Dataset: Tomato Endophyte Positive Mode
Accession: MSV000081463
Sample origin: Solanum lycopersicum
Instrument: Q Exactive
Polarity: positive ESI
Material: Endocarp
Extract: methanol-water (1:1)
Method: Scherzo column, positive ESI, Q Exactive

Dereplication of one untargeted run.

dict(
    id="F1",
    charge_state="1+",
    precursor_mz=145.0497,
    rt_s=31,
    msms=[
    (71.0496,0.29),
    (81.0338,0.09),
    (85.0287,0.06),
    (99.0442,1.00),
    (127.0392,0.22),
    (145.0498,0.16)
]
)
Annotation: Composition C6H9O4+; not identified further. Confidence 1.00.
Fragment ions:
71.0496 C4H7O+ (C2H2O3 lost)
81.0338 C5H5O+ (CH2O2 + H2O lost)
85.0287 C4H5O2+ (C2H4O2 lost)
99.0442 C5H7O2+ (CH2O2 lost)
127.0392 C6H7O3+ (H2O lost)
145.0498 precursor

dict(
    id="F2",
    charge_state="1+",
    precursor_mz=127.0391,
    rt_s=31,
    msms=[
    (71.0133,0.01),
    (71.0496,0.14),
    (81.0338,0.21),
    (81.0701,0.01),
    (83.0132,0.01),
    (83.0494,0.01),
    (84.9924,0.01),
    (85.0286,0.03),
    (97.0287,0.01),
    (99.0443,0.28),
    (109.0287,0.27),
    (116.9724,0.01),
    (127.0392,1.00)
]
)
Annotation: Composition C6H7O3+; not identified further. Confidence 1.00.
Fragment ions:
71.0496 C4H7O+ (C2O2 lost)
81.0338 C5H5O+ (CH2O2 lost)
84.9924 C3HO3+ (C3H6 lost)
85.0286 C4H5O2+ (C2H2O lost)
99.0443 C5H7O2+ (CO lost)
109.0287 C6H5O2+ (H2O lost)
127.0392 precursor

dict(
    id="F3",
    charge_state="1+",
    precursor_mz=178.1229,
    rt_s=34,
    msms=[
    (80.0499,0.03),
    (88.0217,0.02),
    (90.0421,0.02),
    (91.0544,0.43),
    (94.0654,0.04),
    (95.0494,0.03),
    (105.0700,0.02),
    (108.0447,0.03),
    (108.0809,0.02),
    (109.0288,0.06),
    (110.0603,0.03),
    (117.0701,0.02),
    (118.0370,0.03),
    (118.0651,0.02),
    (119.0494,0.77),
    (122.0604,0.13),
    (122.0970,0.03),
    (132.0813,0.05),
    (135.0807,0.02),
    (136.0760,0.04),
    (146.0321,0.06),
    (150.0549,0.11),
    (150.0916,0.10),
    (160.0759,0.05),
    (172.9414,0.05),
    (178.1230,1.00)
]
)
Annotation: Composition C11H16NO+; not identified further. Confidence 1.00.
Fragment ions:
91.0544 C7H7+ (C4H9NO lost)
94.0654 C6H8N+ (C5H8O lost)
95.0494 C6H7O+ (C5H9N lost)
119.0494 C8H7O+ (C3H9N lost)
122.0604 C7H8NO+ (C4H8 lost)
132.0813 C9H10N+ (C2H6O lost)
136.0760 C8H10NO+ (C3H6 lost)
150.0916 C9H12NO+ (C2H4 lost)
178.1230 precursor

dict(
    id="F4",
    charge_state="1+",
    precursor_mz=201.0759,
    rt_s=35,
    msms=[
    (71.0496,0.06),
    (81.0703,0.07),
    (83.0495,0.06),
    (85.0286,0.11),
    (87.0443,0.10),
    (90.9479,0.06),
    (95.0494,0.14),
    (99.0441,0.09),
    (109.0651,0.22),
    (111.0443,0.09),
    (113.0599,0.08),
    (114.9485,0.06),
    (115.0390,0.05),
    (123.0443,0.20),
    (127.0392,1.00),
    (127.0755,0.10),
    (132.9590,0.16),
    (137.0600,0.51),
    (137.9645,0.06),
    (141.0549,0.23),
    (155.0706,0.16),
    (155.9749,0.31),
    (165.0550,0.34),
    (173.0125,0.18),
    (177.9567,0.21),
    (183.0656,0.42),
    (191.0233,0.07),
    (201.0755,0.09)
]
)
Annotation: Composition C9H13O5+; not identified further. Confidence 0.99.
Fragment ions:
71.0496 C4H7O+
81.0703 C6H9+
83.0495 C5H7O+
85.0286 C4H5O2+
87.0443 C4H7O2+
95.0494 C6H7O+
99.0441 C5H7O2+
109.0651 C7H9O+ (C2H4O4 lost)
111.0443 C6H7O2+ (C3H6O3 lost)
113.0599 C6H9O2+ (C3H4O3 lost)
115.0390 C5H7O3+ (C4H6O2 lost)
123.0443 C7H7O2+ (C2H6O3 lost)
127.0392 C6H7O3+ (C3H6O2 lost)
127.0755 C7H11O2+ (C2H2O3 lost)
137.0600 C8H9O2+ (CH2O2 + H2O lost)
141.0549 C7H9O3+ (C2H4O2 lost)
155.0706 C8H11O3+ (CH2O2 lost)
165.0550 C9H9O3+ (2 H2O lost)
183.0656 C9H11O4+ (H2O lost)
201.0755 precursor

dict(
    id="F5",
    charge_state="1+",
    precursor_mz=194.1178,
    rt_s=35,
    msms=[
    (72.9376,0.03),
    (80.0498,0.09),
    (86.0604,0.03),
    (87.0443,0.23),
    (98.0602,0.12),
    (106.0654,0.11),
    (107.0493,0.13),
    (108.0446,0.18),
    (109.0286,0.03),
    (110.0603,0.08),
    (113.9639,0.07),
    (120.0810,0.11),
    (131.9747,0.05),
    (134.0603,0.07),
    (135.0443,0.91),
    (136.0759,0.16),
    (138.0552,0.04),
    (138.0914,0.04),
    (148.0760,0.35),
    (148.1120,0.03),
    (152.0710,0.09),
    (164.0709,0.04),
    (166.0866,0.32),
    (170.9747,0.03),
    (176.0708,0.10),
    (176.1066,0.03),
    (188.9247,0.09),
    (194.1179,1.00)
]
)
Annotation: Ion C11H16NO2+, likely [M+H]+ of C11H15NO2; structure open. Confidence 0.85.
Structure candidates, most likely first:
0.05 isoproterenol, CC(C)NCC(O)c1ccc(O)c(O)c1 as [M+H-H2O]+
0.05 2-phenyl-2-(propylamino)acetic acid, CCCNC(C(=O)O)c1ccccc1 as [M+H]+
0.03 2-phenyl-2-(propan-2-ylamino)acetic acid, CC(C)NC(C(=O)O)c1ccccc1 as [M+H]+
0.87 other
Fragment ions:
80.0498 C5H6N+
87.0443 C4H7O2+
98.0602 C5H8NO+ (C6H8O lost)
106.0654 C7H8N+ (C4H8O2 lost)
107.0493 C7H7O+ (C4H9NO lost)
108.0446 C6H6NO+ (C5H10O lost)
110.0603 C6H8NO+ (C5H8O lost)
120.0810 C8H10N+ (C3H6O2 lost)
134.0603 C8H8NO+ (C3H8O lost)
135.0443 C8H7O2+ (C3H9N lost)
136.0759 C8H10NO+ (C3H6O lost)
138.0552 C7H8NO2+ (C4H8 lost)
138.0914 C8H12NO+ (C3H4O lost)
148.0760 C9H10NO+ (C2H6O lost)
152.0710 C8H10NO2+ (C3H6 lost)
164.0709 C9H10NO2+ (C2H6 lost)
166.0866 C9H12NO2+ (C2H4 lost)
194.1179 precursor

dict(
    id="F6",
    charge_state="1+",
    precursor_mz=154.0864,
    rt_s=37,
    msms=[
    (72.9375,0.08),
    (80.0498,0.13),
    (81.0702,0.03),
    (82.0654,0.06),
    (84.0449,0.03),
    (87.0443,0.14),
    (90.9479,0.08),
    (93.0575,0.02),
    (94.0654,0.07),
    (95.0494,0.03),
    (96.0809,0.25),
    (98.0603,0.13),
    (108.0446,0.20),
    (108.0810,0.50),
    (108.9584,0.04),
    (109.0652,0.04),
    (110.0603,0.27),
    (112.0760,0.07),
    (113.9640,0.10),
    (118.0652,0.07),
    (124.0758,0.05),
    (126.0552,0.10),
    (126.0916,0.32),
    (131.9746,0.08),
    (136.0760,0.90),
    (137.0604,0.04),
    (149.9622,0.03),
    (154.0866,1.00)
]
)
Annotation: Composition C8H12NO2+; not identified further. Confidence 1.00.
Fragment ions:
80.0498 C5H6N+ (C3H6O2 lost)
82.0654 C5H8N+ (C3H4O2 lost)
87.0443 C4H7O2+ (C4H5N lost)
94.0654 C6H8N+ (C2H4O2 lost)
96.0809 C6H10N+ (C2H2O2 lost)
98.0603 C5H8NO+ (C3H4O lost)
108.0446 C6H6NO+ (C2H6O lost)
108.0810 C7H10N+ (CH2O2 lost)
110.0603 C6H8NO+ (C2H4O lost)
112.0760 C6H10NO+ (C2H2O lost)
118.0652 C8H8N+ (2 H2O lost)
124.0758 C7H10NO+ (CH2O lost)
126.0552 C6H8NO2+ (C2H4 lost)
126.0916 C7H12NO+ (CO lost)
136.0760 C8H10NO+ (H2O lost)
154.0866 precursor

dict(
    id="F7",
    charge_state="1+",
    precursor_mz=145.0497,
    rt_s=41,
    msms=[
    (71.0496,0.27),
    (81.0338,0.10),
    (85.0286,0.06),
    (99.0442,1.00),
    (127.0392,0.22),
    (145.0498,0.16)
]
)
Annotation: Composition C6H9O4+; not identified further. Confidence 1.00.
Fragment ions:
71.0496 C4H7O+ (C2H2O3 lost)
81.0338 C5H5O+ (CH2O2 + H2O lost)
85.0286 C4H5O2+ (C2H4O2 lost)
99.0442 C5H7O2+ (CH2O2 lost)
127.0392 C6H7O3+ (H2O lost)
145.0498 precursor

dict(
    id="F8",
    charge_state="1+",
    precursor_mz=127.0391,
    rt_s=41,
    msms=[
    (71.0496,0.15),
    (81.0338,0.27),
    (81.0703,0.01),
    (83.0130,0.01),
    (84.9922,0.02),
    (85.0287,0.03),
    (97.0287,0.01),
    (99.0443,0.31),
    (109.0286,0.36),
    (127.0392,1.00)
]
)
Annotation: Composition C6H7O3+; not identified further. Confidence 1.00.
Fragment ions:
71.0496 C4H7O+ (C2O2 lost)
81.0338 C5H5O+ (CH2O2 lost)
84.9922 C3HO3+ (C3H6 lost)
85.0287 C4H5O2+ (C2H2O lost)
99.0443 C5H7O2+ (CO lost)
109.0286 C6H5O2+ (H2O lost)
127.0392 precursor

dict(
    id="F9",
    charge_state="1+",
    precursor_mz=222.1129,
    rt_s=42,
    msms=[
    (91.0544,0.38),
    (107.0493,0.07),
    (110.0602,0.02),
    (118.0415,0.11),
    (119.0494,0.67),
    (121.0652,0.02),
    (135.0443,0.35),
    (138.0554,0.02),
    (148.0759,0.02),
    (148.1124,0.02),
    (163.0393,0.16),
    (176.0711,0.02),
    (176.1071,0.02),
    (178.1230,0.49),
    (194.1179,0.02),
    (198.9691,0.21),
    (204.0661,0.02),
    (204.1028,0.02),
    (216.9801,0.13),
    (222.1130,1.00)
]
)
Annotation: Composition C12H16NO3+; not identified further. Confidence 1.00.
Fragment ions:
91.0544 C7H7+
107.0493 C7H7O+
118.0415 C8H6O+•
119.0494 C8H7O+
135.0443 C8H7O2+ (C4H9NO lost)
163.0393 C9H7O3+ (C3H9N lost)
178.1230 C11H16NO+ (CO2 lost)
222.1130 precursor

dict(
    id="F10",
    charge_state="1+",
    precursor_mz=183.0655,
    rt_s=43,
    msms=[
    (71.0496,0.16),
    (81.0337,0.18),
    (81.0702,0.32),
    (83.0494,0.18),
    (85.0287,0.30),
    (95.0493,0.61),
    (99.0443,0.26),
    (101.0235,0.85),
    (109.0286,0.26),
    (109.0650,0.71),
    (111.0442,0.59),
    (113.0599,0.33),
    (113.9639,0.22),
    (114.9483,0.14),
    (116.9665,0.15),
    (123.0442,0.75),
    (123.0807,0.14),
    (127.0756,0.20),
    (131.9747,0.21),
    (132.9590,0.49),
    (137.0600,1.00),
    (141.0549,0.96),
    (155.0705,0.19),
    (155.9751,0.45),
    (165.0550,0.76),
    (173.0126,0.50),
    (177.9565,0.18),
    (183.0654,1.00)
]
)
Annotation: Composition C9H11O4+; not identified further. Confidence 1.00.
Fragment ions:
71.0496 C4H7O+
81.0337 C5H5O+
81.0702 C6H9+
83.0494 C5H7O+
85.0287 C4H5O2+ (C5H6O2 lost)
95.0493 C6H7O+ (C3H4O3 lost)
99.0443 C5H7O2+ (C4H4O2 lost)
101.0235 C4H5O3+ (C5H6O lost)
109.0286 C6H5O2+ (C3H6O2 lost)
109.0650 C7H9O+ (C2H2O3 lost)
111.0442 C6H7O2+ (C3H4O2 lost)
113.0599 C6H9O2+ (C3H2O2 lost)
123.0442 C7H7O2+ (C2H4O2 lost)
127.0756 C7H11O2+ (C2O2 lost)
137.0600 C8H9O2+ (CH2O2 lost)
141.0549 C7H9O3+ (C2H2O lost)
155.0705 C8H11O3+ (CO lost)
165.0550 C9H9O3+ (H2O lost)
183.0654 precursor

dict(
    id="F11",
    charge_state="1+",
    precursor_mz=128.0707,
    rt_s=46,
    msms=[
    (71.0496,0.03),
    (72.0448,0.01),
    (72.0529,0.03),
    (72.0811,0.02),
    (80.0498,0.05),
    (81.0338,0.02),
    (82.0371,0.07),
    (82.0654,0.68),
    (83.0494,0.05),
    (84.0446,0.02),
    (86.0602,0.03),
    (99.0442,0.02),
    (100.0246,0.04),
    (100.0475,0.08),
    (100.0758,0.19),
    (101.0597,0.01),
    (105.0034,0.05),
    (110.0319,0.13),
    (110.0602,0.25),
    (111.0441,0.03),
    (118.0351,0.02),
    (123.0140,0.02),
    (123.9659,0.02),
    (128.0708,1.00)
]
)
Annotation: Composition C6H10NO2+; not identified further. Confidence 1.00.
Fragment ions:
80.0498 C5H6N+ (CH4O2 lost)
82.0654 C5H8N+ (CH2O2 lost)
83.0494 C5H7O+ (CH3NO lost)
100.0758 C5H10NO+ (CO lost)
110.0602 C6H8NO+ (H2O lost)
111.0441 C6H7O2+ (NH3 lost)
128.0708 precursor

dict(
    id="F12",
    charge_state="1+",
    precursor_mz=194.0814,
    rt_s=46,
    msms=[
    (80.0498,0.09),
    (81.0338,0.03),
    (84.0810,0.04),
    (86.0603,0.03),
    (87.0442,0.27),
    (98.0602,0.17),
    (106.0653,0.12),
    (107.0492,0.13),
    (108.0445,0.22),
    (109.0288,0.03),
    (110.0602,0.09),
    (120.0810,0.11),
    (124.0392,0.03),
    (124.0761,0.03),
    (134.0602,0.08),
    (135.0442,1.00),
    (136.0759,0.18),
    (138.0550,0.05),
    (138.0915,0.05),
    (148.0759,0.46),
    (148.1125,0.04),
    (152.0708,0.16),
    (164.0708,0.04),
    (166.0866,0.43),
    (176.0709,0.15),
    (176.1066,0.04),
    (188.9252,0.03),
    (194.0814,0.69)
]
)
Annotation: Composition C10H12NO3+; not identified further. Confidence 0.99.
Fragment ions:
80.0498 C5H6N+
87.0442 C4H7O2+
98.0602 C5H8NO+ (C5H4O2 lost)
106.0653 C7H8N+ (C3H4O3 lost)
107.0492 C7H7O+ (C3H5NO2 lost)
108.0445 C6H6NO+ (C4H6O2 lost)
110.0602 C6H8NO+ (C4H4O2 lost)
120.0810 C8H10N+ (C2H2O3 lost)
134.0602 C8H8NO+ (C2H4O2 lost)
135.0442 C8H7O2+ (C2H5NO lost)
136.0759 C8H10NO+ (C2H2O2 lost)
138.0550 C7H8NO2+ (C3H4O lost)
138.0915 C8H12NO+ (C2O2 lost)
148.0759 C9H10NO+ (CH2O2 lost)
152.0708 C8H10NO2+ (C2H2O lost)
164.0708 C9H10NO2+ (CH2O lost)
166.0866 C9H12NO2+ (CO lost)
176.0709 C10H10NO2+ (H2O lost)
194.0814 precursor
